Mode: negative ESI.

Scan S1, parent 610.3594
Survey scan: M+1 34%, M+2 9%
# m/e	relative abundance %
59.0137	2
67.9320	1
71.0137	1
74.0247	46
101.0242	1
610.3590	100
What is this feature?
Assigned ions: 74.0247 C2H4NO2-, 59.0137 C2H3O2-. C32H52NO10-; most likely C32H53NO10 as [M-H]-. No structure assigned. Likely class: Steroids and steroid derivatives. It comes off at 10.1 min. Collision energy 30.
Chance of each structure for C32H53NO10 [M-H]-: CC(CCC(=O)NCC(=O)O)C1CCC2C3CCC4CC(OC5OC(CO)C(O)C(O)C5O)CCC4(C)C3CC(O)C12C, p=29%; CC(CCC(=O)NCC(=O)O)C1CCC2C3C(O)CC4CC(OC5OC(CO)C(O)C(O)C5O)CCC4(C)C3CCC12C (in silico), p=7%; other, p=64%

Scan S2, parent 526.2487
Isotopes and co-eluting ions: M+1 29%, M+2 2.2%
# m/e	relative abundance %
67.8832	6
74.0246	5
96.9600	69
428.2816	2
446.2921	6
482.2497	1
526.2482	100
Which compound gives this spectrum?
C26H40NO8S-; most likely C26H41NO8S as [M-H]-. No structure assigned. Likely class: Steroids and steroid derivatives. It comes off at 10.2 min. Collision energy 30.
Chance of each structure for C26H41NO8S [M-H]-: CC(CCC(=O)NCC(=O)O)C1CCC2C3C(O)C=C4CC(OS(=O)(=O)O)CCC4(C)C3CCC12C, p=24%; other, p=76%

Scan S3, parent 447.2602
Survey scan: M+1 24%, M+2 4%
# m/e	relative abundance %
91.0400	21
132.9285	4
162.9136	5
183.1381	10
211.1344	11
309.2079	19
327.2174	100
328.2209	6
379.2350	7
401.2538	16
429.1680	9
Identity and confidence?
Ion formula C22H39O9-; adduct and structure open. Likely class: Fatty Acyls. It comes off at 10.2 min. Collision energy 30.

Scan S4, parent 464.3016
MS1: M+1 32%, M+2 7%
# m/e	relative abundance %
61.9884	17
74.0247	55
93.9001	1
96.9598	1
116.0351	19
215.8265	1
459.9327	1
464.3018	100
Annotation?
Ion formula C26H42NO6-; adduct and structure open. Likely class: Steroids and steroid derivatives. It comes off at 10.3 min. Collision energy 30.

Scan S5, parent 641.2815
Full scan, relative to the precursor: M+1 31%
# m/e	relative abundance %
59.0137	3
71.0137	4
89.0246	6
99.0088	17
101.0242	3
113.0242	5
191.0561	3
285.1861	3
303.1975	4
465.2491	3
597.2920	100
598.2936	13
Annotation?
C31H45O14-; most likely C31H46O14 as [M-H]-. No structure assigned. It comes off at 10.3 min. Collision energy 30.

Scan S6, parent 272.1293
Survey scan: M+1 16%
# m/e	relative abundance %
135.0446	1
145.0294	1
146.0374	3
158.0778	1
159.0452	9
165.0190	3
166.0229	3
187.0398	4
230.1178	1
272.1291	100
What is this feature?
C16H18NO3-; most likely C16H19NO3 as [M-H]-. No structure assigned. It comes off at 10.4 min. Collision energy 30.
Chance of each structure for C16H19NO3 [M-H]-: O=C(C=CC=Cc1ccc(O)c(O)c1)N1CCCCC1, p=24%; other, p=76%

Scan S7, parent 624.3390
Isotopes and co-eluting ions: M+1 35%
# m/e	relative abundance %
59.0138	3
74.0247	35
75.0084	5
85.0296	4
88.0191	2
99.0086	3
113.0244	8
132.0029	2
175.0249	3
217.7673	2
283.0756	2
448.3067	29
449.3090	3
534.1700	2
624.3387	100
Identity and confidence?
Fragments: 448.3067 C26H42NO5-, 113.0244 C5H5O3-, 74.0247 C2H4NO2-. C32H50NO11-; most likely C32H51NO11 as [M-H]-. No structure assigned. Likely class: Steroids and steroid derivatives. It comes off at 10.4 min. Collision energy 30.
Chance of each structure for C32H51NO11 [M-H]-: Glycochenodeoxycholic acid 3-glucuronide, CC(CCC(=O)NCC(=O)O)C1CCC2C3C(O)CC4CC(OC5OC(C(=O)O)C(O)C(O)C5O)CCC4(C)C3CCC12C, p=18%; CC(CCC(=O)NCC(=O)O)C1CCC2C3CCC4CC(OC5OC(C(=O)O)C(O)C(O)C5O)CCC4(C)C3CC(O)C12C (in silico), p=4%; other, p=78%

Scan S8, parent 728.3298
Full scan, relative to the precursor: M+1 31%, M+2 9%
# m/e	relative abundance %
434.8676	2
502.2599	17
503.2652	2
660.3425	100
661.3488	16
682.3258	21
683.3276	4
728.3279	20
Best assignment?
Unassigned. It comes off at 10.4 min. Collision energy 30.

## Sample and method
Mass spectrometer: Thermo Scientific Q Exactive Plus
MassIVE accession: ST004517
